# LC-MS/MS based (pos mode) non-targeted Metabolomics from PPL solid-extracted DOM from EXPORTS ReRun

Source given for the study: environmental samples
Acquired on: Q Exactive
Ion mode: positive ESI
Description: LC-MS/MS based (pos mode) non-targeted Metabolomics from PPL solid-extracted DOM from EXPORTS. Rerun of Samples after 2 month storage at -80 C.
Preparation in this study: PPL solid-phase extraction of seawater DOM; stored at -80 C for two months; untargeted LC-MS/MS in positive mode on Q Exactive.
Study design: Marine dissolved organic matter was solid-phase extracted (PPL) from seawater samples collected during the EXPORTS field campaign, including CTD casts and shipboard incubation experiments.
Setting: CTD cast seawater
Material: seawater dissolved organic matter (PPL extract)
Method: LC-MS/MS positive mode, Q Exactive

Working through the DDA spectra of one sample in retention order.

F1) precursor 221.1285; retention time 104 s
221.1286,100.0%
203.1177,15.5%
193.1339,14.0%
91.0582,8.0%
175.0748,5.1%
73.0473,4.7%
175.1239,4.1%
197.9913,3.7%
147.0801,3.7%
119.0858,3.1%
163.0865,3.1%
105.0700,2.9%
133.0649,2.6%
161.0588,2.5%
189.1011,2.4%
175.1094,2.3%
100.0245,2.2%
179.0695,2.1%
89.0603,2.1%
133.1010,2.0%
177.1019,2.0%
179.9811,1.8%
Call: The ion is C12H17N2O2+. Estimated probability 0.98.

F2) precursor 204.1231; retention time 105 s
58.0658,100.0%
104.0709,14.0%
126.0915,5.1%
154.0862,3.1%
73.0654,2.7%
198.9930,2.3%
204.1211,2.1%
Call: The ion is C9H18NO4+. Likely class: Carboxylic acids and derivatives. Estimated probability 1.00.

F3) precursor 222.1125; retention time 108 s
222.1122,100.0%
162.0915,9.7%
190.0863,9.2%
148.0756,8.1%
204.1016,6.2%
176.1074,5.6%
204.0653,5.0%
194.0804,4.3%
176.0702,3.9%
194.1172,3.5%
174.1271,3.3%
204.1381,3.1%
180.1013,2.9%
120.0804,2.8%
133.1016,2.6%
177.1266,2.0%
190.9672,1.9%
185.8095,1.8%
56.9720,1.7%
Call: The ion is C12H16NO3+. Estimated probability 0.97.

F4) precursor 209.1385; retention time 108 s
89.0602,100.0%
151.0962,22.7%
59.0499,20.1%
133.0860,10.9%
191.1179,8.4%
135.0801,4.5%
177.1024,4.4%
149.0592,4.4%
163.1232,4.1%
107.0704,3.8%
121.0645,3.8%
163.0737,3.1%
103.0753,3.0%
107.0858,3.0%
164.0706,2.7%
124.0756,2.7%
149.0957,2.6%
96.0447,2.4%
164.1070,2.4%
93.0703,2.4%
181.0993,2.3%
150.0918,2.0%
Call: Ion C9H21O5+, likely [M+H]+ of C9H20O5; structure open. Likely class: Organooxygen compounds. Estimated probability 0.98.
Ranked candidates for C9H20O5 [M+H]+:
  2-[2-[2-(2-hydroxyethoxy)ethoxy]ethoxy]propan-1-ol, CC(CO)OCCOCCOCCO (in silico), p=5%
  1-[2-[2-(2-hydroxyethoxy)ethoxy]ethoxy]propan-1-ol, CCC(O)OCCOCCOCCO, p=5%
  3-[2-[2-(2-hydroxyethoxy)ethoxy]ethoxy]propan-1-ol, OCCCOCCOCCOCCO (in silico), p=3%
  none of these, p=87%

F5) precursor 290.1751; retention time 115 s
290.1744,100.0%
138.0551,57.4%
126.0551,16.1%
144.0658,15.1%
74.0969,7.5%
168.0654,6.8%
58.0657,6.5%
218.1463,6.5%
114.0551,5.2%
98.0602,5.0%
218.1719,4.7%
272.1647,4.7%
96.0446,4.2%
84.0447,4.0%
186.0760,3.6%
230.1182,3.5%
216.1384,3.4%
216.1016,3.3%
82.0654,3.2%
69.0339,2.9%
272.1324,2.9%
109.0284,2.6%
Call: Best ion formula, uncertain: C17H24NO3+. Estimated probability 0.86.

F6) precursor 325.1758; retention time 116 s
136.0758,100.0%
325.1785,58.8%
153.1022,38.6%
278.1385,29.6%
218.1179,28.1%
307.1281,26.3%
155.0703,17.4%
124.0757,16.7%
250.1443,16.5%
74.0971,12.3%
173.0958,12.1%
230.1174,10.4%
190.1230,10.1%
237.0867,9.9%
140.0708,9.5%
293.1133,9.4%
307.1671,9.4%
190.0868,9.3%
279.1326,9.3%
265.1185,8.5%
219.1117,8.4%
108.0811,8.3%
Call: The ion is C16H25N2O5+. Estimated probability 0.98.

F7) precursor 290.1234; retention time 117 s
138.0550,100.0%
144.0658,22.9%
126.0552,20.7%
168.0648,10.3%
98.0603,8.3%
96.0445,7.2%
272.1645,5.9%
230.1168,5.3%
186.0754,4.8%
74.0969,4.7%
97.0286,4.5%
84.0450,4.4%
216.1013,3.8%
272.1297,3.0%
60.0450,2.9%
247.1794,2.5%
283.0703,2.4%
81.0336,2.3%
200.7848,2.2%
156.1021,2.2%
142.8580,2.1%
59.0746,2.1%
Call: The ion is C12H20NO7+. Likely class: Organooxygen compounds. Estimated probability 1.00.
Ranked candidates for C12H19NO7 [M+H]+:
  C=C(C)C(=O)OC1OC(CO)C(O)C(O)C1NC(C)=O, p=13%
  CC(=O)N(C(=O)C1CC1)C1C(O)OC(CO)C(O)C1O (in silico), p=4%
  C=C(C)C(=O)OCC1OC(O)C(NC(C)=O)C(O)C1O, p=3%
  none of these, p=80%

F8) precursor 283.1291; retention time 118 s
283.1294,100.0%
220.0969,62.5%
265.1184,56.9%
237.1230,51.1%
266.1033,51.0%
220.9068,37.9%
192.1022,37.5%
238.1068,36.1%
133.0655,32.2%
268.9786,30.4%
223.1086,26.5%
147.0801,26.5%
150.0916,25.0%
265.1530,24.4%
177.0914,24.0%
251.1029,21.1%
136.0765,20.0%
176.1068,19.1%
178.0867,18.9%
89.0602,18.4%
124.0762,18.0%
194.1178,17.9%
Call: The ion is C13H19N2O5+. Estimated probability 0.99.

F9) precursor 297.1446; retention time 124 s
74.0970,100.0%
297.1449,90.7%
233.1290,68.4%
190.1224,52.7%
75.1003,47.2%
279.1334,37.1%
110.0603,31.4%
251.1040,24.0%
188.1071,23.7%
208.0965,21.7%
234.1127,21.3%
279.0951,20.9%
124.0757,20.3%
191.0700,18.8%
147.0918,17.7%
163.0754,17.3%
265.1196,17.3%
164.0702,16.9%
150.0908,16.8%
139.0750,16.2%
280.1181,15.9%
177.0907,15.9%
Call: The ion is C14H21N2O5+. Estimated probability 0.94.

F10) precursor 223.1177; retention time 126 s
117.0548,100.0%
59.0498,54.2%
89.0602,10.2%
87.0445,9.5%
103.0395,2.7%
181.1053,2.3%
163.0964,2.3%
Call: Ion C9H19O6+, likely [M+H]+ of C9H18O6; structure open. Likely class: Carboxylic acids and derivatives. Estimated probability 0.97.
Ranked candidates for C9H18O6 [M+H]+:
  methyl 2-[2-[2-(2-hydroxyethoxy)ethoxy]ethoxy]acetate, COC(=O)COCCOCCOCCO, p=22%
  2-[2-(2-hydroxyethoxy)ethoxy]ethyl 2-methoxyacetate, COCC(=O)OCCOCCOCCO, p=12%
  none of these, p=66%

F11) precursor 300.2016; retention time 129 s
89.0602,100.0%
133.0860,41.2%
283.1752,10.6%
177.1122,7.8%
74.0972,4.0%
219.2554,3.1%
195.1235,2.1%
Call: C12H26O7, seen as [M+NH4]+; assigned to Hexaethylene glycol, OCCOCCOCCOCCOCCOCCO. Likely class: Organooxygen compounds. Estimated probability 0.94.
Ranked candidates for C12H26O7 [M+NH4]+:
  Hexaethylene glycol, OCCOCCOCCOCCOCCOCCO, p=94%
  none of these, p=6%

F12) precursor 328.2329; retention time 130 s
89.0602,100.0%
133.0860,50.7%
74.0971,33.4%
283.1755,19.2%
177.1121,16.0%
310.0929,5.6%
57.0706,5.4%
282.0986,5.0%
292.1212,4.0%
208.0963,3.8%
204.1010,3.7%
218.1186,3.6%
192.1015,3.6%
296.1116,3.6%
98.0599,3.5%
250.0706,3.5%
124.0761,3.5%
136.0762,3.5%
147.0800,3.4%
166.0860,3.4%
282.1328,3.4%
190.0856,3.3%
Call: The ion is C14H34NO7+. Likely class: Organooxygen compounds. Estimated probability 0.97.

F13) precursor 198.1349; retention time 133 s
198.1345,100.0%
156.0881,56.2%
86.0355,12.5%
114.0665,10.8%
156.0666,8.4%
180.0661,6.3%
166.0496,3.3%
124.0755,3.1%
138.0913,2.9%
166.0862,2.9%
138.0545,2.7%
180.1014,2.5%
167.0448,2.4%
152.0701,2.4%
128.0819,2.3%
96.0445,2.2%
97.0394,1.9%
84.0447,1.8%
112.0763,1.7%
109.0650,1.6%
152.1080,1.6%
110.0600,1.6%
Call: Ion C8H16N5O+, likely [M+H]+ of C8H15N5O; structure open. Likely class: Triazines. Estimated probability 0.99.
Ranked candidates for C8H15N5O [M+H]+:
  Atrazine-2-hydroxy, CCNc1nc(O)nc(NC(C)C)n1, p=38%
  none of these, p=62%

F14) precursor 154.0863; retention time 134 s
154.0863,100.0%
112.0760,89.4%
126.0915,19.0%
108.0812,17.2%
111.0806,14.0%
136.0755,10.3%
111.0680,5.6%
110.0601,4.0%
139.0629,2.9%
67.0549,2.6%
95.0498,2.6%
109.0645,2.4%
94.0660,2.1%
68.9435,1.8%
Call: The ion is C8H12NO2+. Estimated probability 1.00.

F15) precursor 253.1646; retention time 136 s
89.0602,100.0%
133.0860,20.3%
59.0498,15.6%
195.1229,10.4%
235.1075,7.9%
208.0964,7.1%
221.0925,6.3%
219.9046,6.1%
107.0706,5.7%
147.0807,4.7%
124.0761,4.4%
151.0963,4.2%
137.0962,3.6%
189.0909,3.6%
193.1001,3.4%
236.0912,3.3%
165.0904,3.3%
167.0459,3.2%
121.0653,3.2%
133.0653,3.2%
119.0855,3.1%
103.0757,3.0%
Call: Ion C11H25O6+, likely [M+H]+ of C11H24O6; structure open. Likely class: Organooxygen compounds. Estimated probability 0.96.

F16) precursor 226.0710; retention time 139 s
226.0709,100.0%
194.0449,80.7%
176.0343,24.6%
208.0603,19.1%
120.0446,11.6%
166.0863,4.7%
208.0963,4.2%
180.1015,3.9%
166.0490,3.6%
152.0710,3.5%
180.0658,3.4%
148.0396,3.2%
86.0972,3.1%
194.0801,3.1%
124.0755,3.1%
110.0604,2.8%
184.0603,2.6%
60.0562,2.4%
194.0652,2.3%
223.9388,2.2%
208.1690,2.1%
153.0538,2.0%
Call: Ion C10H12NO5+, likely [M+H]+ of C10H11NO5; structure open. Estimated probability 0.96.

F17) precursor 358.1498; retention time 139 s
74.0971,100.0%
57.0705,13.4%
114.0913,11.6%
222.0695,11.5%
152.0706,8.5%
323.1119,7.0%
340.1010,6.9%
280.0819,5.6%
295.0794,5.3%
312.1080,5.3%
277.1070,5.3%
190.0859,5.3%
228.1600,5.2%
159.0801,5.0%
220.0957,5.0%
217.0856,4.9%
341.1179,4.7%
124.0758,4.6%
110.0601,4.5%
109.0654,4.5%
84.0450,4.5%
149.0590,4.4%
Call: The ion is C16H24NO8+. Another ion of the same compound would help confirm this. Estimated probability 0.91.

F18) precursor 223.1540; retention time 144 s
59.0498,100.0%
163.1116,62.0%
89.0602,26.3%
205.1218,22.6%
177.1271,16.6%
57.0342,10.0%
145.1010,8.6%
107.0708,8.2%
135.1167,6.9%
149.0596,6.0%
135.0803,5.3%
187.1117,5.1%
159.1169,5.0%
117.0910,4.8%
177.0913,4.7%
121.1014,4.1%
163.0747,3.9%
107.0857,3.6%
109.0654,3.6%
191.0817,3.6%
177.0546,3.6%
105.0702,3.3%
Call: Ion C10H23O5+, likely [M+H]+ of C10H22O5; structure open. Estimated probability 0.98.

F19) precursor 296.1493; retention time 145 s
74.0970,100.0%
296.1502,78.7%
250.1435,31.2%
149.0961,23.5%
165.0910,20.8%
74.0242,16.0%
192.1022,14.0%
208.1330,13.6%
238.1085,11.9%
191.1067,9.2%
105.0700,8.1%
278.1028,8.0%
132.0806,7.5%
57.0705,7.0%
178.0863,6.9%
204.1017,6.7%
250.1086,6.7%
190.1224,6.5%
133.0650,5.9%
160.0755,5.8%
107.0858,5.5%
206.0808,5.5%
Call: Ion C15H22NO5+, likely [M+H]+ of C15H21NO5; structure open. Estimated probability 0.94.

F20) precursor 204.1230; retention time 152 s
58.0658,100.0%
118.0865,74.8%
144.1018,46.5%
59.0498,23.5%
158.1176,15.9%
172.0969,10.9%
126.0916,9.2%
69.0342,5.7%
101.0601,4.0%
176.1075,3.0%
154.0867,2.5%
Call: The ion is C9H18NO4+. Likely class: Carboxylic acids and derivatives. Estimated probability 1.00.

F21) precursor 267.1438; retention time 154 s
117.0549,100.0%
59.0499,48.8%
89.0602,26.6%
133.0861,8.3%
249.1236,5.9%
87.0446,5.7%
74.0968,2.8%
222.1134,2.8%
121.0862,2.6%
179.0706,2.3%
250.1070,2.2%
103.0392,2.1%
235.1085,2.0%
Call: Ion C11H23O7+, likely [M+H]+ of C11H22O7; structure open. Likely class: Carboxylic acids and derivatives. Estimated probability 0.96.
Ranked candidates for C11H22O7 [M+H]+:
  COC(=O)COCCOCCOCCOCCO, p=22%
  none of these, p=78%

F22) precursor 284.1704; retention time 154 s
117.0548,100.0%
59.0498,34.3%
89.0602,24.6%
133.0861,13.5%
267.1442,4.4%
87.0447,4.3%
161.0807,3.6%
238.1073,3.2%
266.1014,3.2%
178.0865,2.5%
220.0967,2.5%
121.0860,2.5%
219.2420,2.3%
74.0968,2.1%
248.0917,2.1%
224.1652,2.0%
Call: Ion C11H26NO7+, likely [M+NH4]+ of C11H22O7; structure open. Likely class: Carboxylic acids and derivatives. Estimated probability 0.98.
Ranked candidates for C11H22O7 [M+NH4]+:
  COC(=O)COCCOCCOCCOCCO, p=19%
  none of these, p=81%

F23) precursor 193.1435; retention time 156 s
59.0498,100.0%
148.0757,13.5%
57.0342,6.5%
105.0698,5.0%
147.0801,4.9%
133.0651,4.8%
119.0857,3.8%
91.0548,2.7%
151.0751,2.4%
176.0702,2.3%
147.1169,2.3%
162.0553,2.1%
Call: Ion C9H21O4+, likely [M+H]+ of C9H20O4; structure open. Likely class: Organooxygen compounds. Estimated probability 0.96.
Ranked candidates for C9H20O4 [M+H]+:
  2-[2-(2-hydroxypropoxy)propoxy]propan-1-ol, CC(O)COC(C)COC(C)CO, p=33%
  3-[3-(3-hydroxypropoxy)propoxy]propan-1-ol, OCCCOCCCOCCCO, p=7%
  none of these, p=60%

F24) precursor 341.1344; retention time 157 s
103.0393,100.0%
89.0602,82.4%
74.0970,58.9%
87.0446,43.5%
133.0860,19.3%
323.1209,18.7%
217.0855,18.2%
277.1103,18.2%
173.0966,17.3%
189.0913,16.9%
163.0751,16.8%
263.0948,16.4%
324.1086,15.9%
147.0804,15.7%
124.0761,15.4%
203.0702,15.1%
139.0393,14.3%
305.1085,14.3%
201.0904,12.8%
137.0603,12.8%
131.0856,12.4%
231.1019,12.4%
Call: Ion C15H21N2O7+, likely [M+NH4]+ of C15H17NO7; structure open. Estimated probability 0.71.

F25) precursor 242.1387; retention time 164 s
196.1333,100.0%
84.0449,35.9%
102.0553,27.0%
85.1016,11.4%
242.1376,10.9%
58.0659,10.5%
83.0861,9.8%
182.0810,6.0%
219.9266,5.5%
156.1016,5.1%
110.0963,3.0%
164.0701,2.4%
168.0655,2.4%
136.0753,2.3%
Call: The ion is C12H20NO4+. Estimated probability 0.99.
